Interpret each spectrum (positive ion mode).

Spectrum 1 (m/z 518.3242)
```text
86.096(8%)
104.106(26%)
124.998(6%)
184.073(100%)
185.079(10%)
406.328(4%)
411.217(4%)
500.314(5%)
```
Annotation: LPC 18:3, C26H48NO7P, [M+H]+; lysophosphatidylcholine by its class-specific fragments. Observed at 340 s.
Annotated peaks: 86.096 C5H12N+; 104.106 C5H14NO+; 184.073 C5H15NO4P+; 500.314 C26H47NO6P+ (loss of H2O)

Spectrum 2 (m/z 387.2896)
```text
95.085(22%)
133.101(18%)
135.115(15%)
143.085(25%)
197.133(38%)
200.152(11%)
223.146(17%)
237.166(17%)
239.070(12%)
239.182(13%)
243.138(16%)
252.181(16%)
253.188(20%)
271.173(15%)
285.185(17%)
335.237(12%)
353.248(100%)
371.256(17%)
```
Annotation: Composition C25H39O3+; not identified further. Observed at 281 s.
Ranked candidates for C25H38O3 [M+H]+: Cladosporide B, CC(CO)C1CCC2(C)C3=CCC4C(C)(CCC(O)C4(C)C=O)C3=CCC12C 16%; something else 84%
Annotated peaks: 95.085 C7H11+; 133.101 C10H13+; 143.085 C11H11+; 197.133 C15H17+ (loss of C10H22O3); 243.138 C16H19O2+ (loss of C9H20O); 285.185 C19H25O2+ (loss of C6H14O); 335.237 C24H31O+ (loss of CH8O2); 353.248 C24H33O2+ (loss of CH6O)

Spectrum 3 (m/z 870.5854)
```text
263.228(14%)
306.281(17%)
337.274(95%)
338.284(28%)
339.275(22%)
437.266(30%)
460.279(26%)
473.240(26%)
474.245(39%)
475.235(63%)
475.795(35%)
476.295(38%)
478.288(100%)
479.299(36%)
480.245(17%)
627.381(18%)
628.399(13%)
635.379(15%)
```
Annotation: No annotation. Observed at 360 s.

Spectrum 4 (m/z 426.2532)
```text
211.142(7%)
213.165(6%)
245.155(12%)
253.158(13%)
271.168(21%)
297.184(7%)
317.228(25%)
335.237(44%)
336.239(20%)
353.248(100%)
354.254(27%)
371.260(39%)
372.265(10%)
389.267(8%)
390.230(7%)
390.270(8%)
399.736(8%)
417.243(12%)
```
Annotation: Unassigned. Observed at 267 s.

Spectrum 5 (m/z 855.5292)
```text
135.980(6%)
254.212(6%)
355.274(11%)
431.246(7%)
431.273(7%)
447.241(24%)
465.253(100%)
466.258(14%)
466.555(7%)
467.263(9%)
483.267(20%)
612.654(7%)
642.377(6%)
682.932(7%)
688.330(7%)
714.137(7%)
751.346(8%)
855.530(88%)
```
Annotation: No confident match or formula. Observed at 297 s.

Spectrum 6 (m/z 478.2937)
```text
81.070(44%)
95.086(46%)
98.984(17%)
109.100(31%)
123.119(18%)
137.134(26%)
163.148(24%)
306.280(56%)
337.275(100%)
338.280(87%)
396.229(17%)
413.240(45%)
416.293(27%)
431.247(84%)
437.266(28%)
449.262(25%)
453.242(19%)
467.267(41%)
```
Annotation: LPE 18:2, C23H44NO7P, [M+H]+; lysophosphatidylethanolamine by its class-specific fragments. May be an in-source fragment of scan 3. Observed at 360 s.
Annotated peaks: 81.070 C6H9+; 95.086 C7H11+; 98.984 H4O4P+; 163.148 C12H19+; 306.280 C20H36NO+ (loss of C3H9O6P); 337.275 C21H37O3+ (loss of C2H8NO4P); 396.229 C21H35NO4P+ (loss of C2H10O3); 416.293 C22H43NO4P+ (loss of CH2O3); 437.266 C21H42O7P+ (loss of C2H3N)

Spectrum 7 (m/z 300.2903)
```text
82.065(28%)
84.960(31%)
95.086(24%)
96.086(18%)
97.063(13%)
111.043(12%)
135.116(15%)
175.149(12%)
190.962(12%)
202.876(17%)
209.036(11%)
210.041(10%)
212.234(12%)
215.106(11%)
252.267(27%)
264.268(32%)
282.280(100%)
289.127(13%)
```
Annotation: Composition C18H38NO2+; not identified further. Observed at 321 s.
Annotated peaks: 82.065 C5H8N+; 95.086 C7H11+; 135.116 C10H15+ (loss of C8H23NO2); 264.268 C18H34N+ (loss of 2 H2O); 282.280 C18H36NO+ (loss of H2O)

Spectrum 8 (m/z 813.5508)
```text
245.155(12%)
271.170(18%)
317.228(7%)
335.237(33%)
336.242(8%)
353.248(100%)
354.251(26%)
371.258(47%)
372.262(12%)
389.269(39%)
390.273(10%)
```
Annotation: Composition C48H77O10+; not identified further. Observed at 267 s.
Annotated peaks: 245.155 C16H21O2+; 271.170 C18H23O2+; 317.228 C24H29+; 335.237 C24H31O+; 353.248 C24H33O2+; 371.258 C24H35O3+; 389.269 C24H37O4+

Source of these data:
Source given for the study: multiple bacteria species
Acquired on: maXis
Preparation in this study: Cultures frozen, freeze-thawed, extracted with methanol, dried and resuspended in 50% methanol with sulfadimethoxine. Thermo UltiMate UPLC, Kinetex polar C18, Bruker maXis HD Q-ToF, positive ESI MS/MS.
Sample: extract: methanol; medium: fecal culture medium with bile salts; material: bacterial culture; strain: Bacteroides sp. 2_1_22; method: polar C18 reverse phase, positive ESI, maXis Q-ToF; time: 72 h anaerobic incubation
Dataset: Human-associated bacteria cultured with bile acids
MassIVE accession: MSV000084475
